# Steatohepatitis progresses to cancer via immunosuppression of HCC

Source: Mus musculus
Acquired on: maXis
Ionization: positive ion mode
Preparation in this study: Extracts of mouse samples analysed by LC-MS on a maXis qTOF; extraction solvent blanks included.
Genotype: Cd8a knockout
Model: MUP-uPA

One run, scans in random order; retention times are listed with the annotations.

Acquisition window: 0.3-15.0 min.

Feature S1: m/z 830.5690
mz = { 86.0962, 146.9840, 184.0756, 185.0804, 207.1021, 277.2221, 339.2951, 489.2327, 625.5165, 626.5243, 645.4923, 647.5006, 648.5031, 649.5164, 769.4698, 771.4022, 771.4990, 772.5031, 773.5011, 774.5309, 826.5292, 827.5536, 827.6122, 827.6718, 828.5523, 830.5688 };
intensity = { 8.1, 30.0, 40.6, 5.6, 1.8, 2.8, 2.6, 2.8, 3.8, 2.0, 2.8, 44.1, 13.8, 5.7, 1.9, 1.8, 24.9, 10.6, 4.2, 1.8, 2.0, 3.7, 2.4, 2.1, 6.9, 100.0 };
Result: The ion is C46H82NNaO8P+. Class: Glycerophospholipids. It comes off at 10.3 min.
Fragment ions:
m/z 830.5688 C46H82NNaO8P+ precursor
m/z 771.4990 C43H73NaO8P+
m/z 86.0962 C5H12N+

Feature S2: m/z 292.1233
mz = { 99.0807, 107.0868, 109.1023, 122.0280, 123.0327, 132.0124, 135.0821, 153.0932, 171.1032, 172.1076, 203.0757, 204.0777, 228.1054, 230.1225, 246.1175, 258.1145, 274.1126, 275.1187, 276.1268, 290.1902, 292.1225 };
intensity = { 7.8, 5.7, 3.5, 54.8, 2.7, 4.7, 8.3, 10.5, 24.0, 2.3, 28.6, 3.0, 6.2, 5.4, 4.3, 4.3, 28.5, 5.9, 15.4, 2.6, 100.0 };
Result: Ion C12H22NO5S+, likely [M+H]+ of C12H21NO5S; structure open. Class: Carboxylic acids and derivatives. It comes off at 2.9 min.
Fragment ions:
m/z 292.1225 C12H22NO5S+ precursor
m/z 274.1126 C12H20NO4S+
m/z 246.1175 C11H20NO3S+
m/z 230.1225 C11H20NO2S+
m/z 228.1054 C11H18NO2S+
m/z 203.0757 C9H15O3S+
m/z 171.1032 C9H15O3+
m/z 153.0932 C9H13O2+
m/z 135.0821 C9H11O+
m/z 132.0124 C4H6NO2S+
m/z 122.0280 C3H8NO2S+
m/z 109.1023 C8H13+
m/z 107.0868 C8H11+
m/z 99.0807 C6H11O+

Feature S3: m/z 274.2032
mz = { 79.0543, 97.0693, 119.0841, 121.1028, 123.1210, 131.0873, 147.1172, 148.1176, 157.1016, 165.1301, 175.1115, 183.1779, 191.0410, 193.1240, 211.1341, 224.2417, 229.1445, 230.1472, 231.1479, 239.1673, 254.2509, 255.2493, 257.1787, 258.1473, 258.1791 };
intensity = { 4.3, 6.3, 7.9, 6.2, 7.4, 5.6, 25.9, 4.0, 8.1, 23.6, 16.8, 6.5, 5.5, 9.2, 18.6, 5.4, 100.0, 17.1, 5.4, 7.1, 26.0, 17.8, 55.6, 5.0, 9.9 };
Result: Ion C14H28NO4+, likely [M+NH4]+ of C14H24O4; structure open. It comes off at 6.2 min.
Structure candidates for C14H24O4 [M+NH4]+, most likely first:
CCOC(=O)CCCCCCCC1CCC(=O)O1 (in silico): 19%
ethyl 5-heptyl-2-oxooxolane-3-carboxylate, CCCCCCCC1CC(C(=O)OCC)C(=O)O1: 7%
something else: 74%
Fragment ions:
m/z 257.1787 C14H25O4+
m/z 239.1673 C14H23O3+
m/z 229.1445 C12H21O4+
m/z 211.1341 C12H19O3+
m/z 193.1240 C12H17O2+
m/z 175.1115 C12H15O+
m/z 165.1301 C11H17O+
m/z 157.1016 C12H13+
m/z 147.1172 C11H15+
m/z 131.0873 C10H11+
m/z 121.1028 C9H13+
m/z 79.0543 C6H7+

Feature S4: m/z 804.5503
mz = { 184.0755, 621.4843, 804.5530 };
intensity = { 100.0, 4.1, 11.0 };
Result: Ion C46H79NO8P+, likely [M+H]+ of C46H78NO8P; structure open. It comes off at 10.1 min.

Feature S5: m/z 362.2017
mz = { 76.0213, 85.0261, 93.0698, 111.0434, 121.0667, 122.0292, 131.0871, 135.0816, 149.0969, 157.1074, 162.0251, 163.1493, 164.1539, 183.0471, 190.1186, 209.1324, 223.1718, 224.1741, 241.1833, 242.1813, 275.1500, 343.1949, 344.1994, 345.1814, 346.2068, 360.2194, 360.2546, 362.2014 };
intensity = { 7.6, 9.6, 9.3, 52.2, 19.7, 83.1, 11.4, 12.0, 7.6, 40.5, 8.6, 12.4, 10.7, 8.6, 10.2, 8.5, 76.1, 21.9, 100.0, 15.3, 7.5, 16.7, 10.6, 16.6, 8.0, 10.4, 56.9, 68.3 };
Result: Ion C17H32NO5S+, likely [M+H]+ of C17H31NO5S; structure open. It comes off at 4.8 min.
Fragment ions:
m/z 362.2014 C17H32NO5S+ precursor
m/z 241.1833 C14H25O3+
m/z 223.1718 C14H23O2+
m/z 209.1324 C16H17+
m/z 163.1493 C12H19+
m/z 157.1074 C9H17S+
m/z 149.0969 C10H13O+
m/z 135.0816 C9H11O+
m/z 131.0871 C10H11+
m/z 122.0292 C3H8NO2S+
m/z 121.0667 C8H9O+
m/z 111.0434 C6H7O2+
m/z 93.0698 C7H9+
m/z 76.0213 C2H6NS+

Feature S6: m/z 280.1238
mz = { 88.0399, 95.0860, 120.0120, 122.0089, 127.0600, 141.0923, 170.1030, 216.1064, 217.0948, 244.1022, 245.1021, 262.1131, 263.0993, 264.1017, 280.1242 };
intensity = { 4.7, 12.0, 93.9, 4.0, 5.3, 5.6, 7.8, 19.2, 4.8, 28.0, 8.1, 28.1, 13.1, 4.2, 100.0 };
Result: Ion C11H22NO5S+, likely [M+H]+ of C11H21NO5S; structure open. Class: Carboxylic acids and derivatives. It comes off at 2.4 min.
Structure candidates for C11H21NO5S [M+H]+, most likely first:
CCCCCC(O)C(SCC(N)C(=O)O)C(=O)O (in silico): 15%
something else: 85%
Fragment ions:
m/z 280.1242 C11H22NO5S+ precursor
m/z 263.0993 C11H19O5S+
m/z 262.1131 C11H20NO4S+
m/z 244.1022 C11H18NO3S+
m/z 216.1064 C10H18NO2S+
m/z 141.0923 C8H13O2+
m/z 127.0600 C7H11S+
m/z 122.0089 C2H4NO5+
m/z 120.0120 C3H6NO2S+
m/z 95.0860 C7H11+
m/z 88.0399 C3H6NO2+

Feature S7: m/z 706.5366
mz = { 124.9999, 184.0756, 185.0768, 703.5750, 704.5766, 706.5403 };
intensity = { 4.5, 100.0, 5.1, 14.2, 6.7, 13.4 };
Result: Ion C38H77NO8P+, likely [M+H]+ of C38H76NO8P; structure open. It comes off at 9.3 min.
Fragment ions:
m/z 706.5403 C38H77NO8P+ precursor
m/z 124.9999 C2H6O4P+

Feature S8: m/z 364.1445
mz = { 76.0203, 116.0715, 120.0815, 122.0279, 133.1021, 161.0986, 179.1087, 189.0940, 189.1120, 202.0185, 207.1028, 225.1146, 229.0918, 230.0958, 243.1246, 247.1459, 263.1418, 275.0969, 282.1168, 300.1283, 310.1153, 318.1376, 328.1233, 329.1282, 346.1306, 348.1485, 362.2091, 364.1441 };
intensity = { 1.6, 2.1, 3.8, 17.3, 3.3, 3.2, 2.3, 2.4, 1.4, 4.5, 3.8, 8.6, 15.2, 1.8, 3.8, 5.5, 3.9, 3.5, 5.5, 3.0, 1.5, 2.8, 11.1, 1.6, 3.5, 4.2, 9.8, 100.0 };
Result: Ion C15H26NO7S+, likely [M+H]+ of C15H25NO7S; structure open. Class: Carboxylic acids and derivatives. It comes off at 2.7 min.
Fragment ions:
m/z 364.1441 C15H26NO7S+ precursor
m/z 346.1306 C15H24NO6S+
m/z 328.1233 C15H22NO5S+
m/z 318.1376 C14H24NO5S+
m/z 310.1153 C15H20NO4S+
m/z 300.1283 C14H22NO4S+
m/z 282.1168 C14H20NO3S+
m/z 275.0969 C12H19O5S+
m/z 243.1246 C12H19O5+
m/z 229.0918 C11H17O3S+
m/z 207.1028 C12H15O3+
m/z 202.0185 C7H8NO4S+
m/z 189.1120 C9H17O4+
m/z 179.1087 C11H15O2+
m/z 133.1021 C10H13+
m/z 122.0279 C3H8NO2S+
m/z 120.0815 C8H10N+
m/z 116.0715 C5H10NO2+

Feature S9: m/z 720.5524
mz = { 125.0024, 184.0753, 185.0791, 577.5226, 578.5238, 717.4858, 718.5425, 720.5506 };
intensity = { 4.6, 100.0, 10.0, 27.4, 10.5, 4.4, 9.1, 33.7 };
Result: [M+H]+ of PC 31:0, C39H78NO8P. It comes off at 11.5 min.
Fragment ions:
m/z 720.5506 C39H79NO8P+ precursor
m/z 577.5226 C37H69O4+
m/z 125.0024 C2H6O4P+

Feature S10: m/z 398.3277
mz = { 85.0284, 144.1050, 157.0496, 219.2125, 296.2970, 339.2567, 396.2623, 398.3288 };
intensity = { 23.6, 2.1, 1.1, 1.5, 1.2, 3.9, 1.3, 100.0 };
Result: Ion C23H44NO4+, likely [M]+ of C23H44NO4; structure open. Class: Fatty Acyls. It comes off at 7.5 min.
Fragment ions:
m/z 398.3288 C23H44NO4+ precursor
m/z 339.2567 C20H35O4+
m/z 296.2970 C19H38NO+
m/z 219.2125 C16H27+
m/z 157.0496 C7H9O4+
m/z 85.0284 C4H5O2+

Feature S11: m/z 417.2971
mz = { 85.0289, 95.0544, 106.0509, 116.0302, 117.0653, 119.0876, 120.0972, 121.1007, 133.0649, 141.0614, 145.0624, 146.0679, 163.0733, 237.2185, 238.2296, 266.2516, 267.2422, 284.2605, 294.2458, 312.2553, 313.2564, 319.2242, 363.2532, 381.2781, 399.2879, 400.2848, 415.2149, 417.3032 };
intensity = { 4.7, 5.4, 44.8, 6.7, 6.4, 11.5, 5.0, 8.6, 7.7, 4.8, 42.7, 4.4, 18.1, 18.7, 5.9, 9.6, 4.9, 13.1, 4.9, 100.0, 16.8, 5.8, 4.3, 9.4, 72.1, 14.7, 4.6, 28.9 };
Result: Ion C21H41N2O6+, likely [M+H]+ of C21H40N2O6; structure open. Class: Carboxylic acids and derivatives. It comes off at 7.2 min.
Structure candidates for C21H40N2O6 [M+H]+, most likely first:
CCCCCCCCCCCCCC(O)CC(=O)NCC(=O)NC(CO)C(=O)O (in silico): 20%
CC(C)CCCCCCCCCCC(O)CC(=O)NCC(=O)NC(CO)C(=O)O (in silico): 4%
something else: 76%
Fragment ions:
m/z 417.3032 C21H41N2O6+ precursor
m/z 399.2879 C21H39N2O5+
m/z 381.2781 C21H37N2O4+
m/z 363.2532 C17H35N2O6+
m/z 319.2242 C15H31N2O5+
m/z 312.2553 C18H34NO3+
m/z 294.2458 C18H32NO2+
m/z 284.2605 C17H34NO2+
m/z 267.2422 C16H31N2O+
m/z 266.2516 C17H32NO+
m/z 163.0733 C5H11N2O4+
m/z 145.0624 C5H9N2O3+
m/z 133.0649 C9H9O+
m/z 121.1007 C9H13+
m/z 119.0876 C9H11+
m/z 117.0653 C4H9N2O2+
m/z 106.0509 C3H8NO3+
m/z 85.0289 C4H5O2+

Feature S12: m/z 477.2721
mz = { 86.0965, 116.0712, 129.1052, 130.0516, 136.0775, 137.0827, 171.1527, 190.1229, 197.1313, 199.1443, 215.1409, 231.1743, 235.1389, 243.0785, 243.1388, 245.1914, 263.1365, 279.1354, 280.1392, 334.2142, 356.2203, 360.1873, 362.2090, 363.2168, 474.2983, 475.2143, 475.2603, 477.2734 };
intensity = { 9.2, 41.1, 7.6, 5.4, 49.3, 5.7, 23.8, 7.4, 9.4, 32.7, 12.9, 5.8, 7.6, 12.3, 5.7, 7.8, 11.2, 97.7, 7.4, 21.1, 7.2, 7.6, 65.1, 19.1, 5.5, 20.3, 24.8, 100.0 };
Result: Ion C24H37N4O6+, likely [M+H]+ of C24H36N4O6; structure open. It comes off at 2.5 min.
Fragment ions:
m/z 477.2734 C24H37N4O6+ precursor
m/z 362.2090 C19H28N3O4+
m/z 334.2142 C18H28N3O3+
m/z 279.1354 C14H19N2O4+
m/z 263.1365 C9H19N4O5+
m/z 245.1914 C17H25O+
m/z 243.1388 C16H19O2+
m/z 243.0785 C13H11N2O3+
m/z 235.1389 C8H19N4O4+
m/z 215.1409 C10H19N2O3+
m/z 199.1443 C10H19N2O2+
m/z 197.1313 C10H17N2O2+
m/z 190.1229 C12H16NO+
m/z 136.0775 C8H10NO+
m/z 130.0516 C5H8NO3+
m/z 116.0712 C5H10NO2+
m/z 86.0965 C5H12N+

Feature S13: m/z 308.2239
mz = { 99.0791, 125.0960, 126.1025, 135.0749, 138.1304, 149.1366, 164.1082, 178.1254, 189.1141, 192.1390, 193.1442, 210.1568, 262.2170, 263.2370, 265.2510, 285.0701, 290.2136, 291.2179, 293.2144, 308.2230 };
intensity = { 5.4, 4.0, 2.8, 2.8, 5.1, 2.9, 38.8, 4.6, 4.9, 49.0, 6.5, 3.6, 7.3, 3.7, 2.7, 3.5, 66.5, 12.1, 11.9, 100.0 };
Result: Ion C18H30NO3+, likely [M+H]+ of C18H29NO3; structure open. It comes off at 7.2 min.
Structure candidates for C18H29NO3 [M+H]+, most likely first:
CCCCCc1ccc(C(=O)CCCCCCCC(=O)O)[nH]1 (in silico): 15%
something else: 85%
Fragment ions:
m/z 308.2230 C18H30NO3+ precursor
m/z 290.2136 C18H28NO2+
m/z 262.2170 C17H28NO+
m/z 192.1390 C12H18NO+
m/z 178.1254 C11H16NO+
m/z 164.1082 C10H14NO+
m/z 138.1304 C9H16N+
m/z 125.0960 C8H13O+

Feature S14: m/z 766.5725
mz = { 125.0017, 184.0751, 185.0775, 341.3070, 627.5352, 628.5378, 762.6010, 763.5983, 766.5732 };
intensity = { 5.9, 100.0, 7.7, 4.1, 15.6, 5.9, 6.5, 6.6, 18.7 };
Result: The ion is C44H81NO7P+. Class: Glycerophospholipids. It comes off at 11.1 min.
Fragment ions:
m/z 766.5732 C44H81NO7P+ precursor
m/z 341.3070 C21H41O3+
m/z 125.0017 C2H6O4P+

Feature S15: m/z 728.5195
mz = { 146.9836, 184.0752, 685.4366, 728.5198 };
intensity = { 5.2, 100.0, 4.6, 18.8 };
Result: [M+H]+ of PC 32:3, C40H74NO8P. It comes off at 10.3 min.
Fragment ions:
m/z 728.5198 C40H75NO8P+ precursor
m/z 146.9836 C4H4O4P+

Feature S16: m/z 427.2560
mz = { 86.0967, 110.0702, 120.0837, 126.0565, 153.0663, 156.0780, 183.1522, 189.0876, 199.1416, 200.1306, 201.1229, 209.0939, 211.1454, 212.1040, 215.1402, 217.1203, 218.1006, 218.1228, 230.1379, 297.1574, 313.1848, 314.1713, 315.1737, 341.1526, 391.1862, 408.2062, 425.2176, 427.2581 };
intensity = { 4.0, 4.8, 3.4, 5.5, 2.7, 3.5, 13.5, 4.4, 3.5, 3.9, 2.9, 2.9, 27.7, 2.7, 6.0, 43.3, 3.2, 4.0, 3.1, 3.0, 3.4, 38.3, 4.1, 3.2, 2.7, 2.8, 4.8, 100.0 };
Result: Ion C20H35N4O6+, likely [M+H]+ of C20H34N4O6; structure open. Class: Polypeptides. It comes off at 2.1 min.
Structure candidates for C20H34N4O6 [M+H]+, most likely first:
CCC(C)C(N)C(=O)N1CCCC1C(=O)N1CCCC1C(=O)NC(C(=O)O)C(C)O (in silico): 8%
CC(C)CC(N)C(=O)N1CCCC1C(=O)N1CCCC1C(=O)NC(C(=O)O)C(C)O (in silico): 6%
something else: 86%
Fragment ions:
m/z 427.2581 C20H35N4O6+ precursor
m/z 314.1713 C14H24N3O5+
m/z 297.1574 C13H21N4O4+
m/z 230.1379 C11H20NO4+
m/z 217.1203 C9H17N2O4+
m/z 215.1402 C10H19N2O3+
m/z 212.1040 C9H14N3O3+
m/z 211.1454 C11H19N2O2+
m/z 209.0939 C10H13N2O3+
m/z 201.1229 C9H17N2O3+
m/z 200.1306 C10H18NO3+
m/z 189.0876 C7H13N2O4+
m/z 183.1522 C10H19N2O+
m/z 156.0780 C6H10N3O2+
m/z 153.0663 C7H9N2O2+
m/z 126.0565 C6H8NO2+
m/z 110.0702 C5H8N3+
m/z 86.0967 C5H12N+

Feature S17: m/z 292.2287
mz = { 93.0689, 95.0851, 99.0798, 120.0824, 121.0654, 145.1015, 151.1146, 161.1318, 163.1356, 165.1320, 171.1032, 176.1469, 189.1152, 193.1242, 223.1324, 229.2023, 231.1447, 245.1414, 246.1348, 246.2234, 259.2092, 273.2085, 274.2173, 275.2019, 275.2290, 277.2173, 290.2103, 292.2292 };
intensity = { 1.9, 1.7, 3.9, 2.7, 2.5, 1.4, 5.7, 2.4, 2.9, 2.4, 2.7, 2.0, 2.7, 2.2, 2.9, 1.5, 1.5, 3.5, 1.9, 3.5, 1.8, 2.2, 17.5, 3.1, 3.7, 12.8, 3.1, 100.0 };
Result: The ion is C18H30NO2+. It comes off at 4.3 min.
Fragment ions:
m/z 292.2292 C18H30NO2+ precursor
m/z 275.2019 C18H27O2+
m/z 274.2173 C18H28NO+
m/z 246.2234 C17H28N+
m/z 193.1242 C12H17O2+
m/z 161.1318 C12H17+
m/z 151.1146 C10H15O+
m/z 145.1015 C11H13+
m/z 121.0654 C8H9O+
m/z 120.0824 C8H10N+
m/z 99.0798 C6H11O+
m/z 95.0851 C7H11+
m/z 93.0689 C7H9+

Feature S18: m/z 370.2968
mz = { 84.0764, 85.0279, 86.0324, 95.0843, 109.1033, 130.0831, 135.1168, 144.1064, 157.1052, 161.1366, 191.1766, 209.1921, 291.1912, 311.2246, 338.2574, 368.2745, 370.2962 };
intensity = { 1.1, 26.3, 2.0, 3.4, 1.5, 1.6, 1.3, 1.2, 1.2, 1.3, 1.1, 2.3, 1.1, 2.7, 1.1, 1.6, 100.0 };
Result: The ion is C21H40NO4+. It comes off at 6.7 min.
Fragment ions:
m/z 370.2962 C21H40NO4+ precursor
m/z 311.2246 C18H31O4+
m/z 209.1921 C14H25O+
m/z 135.1168 C10H15+
m/z 109.1033 C8H13+
m/z 95.0843 C7H11+
m/z 85.0279 C4H5O2+

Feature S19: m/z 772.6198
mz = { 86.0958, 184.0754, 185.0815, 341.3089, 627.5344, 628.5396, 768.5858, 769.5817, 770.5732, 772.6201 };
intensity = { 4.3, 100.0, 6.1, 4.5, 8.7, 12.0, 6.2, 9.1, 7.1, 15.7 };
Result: Ion C44H87NO7P+, likely [M+H]+ of C44H86NO7P; structure open. Class: Glycerophospholipids. It comes off at 10.9 min.
Fragment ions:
m/z 772.6201 C44H87NO7P+ precursor
m/z 341.3089 C21H41O3+
m/z 86.0958 C5H12N+
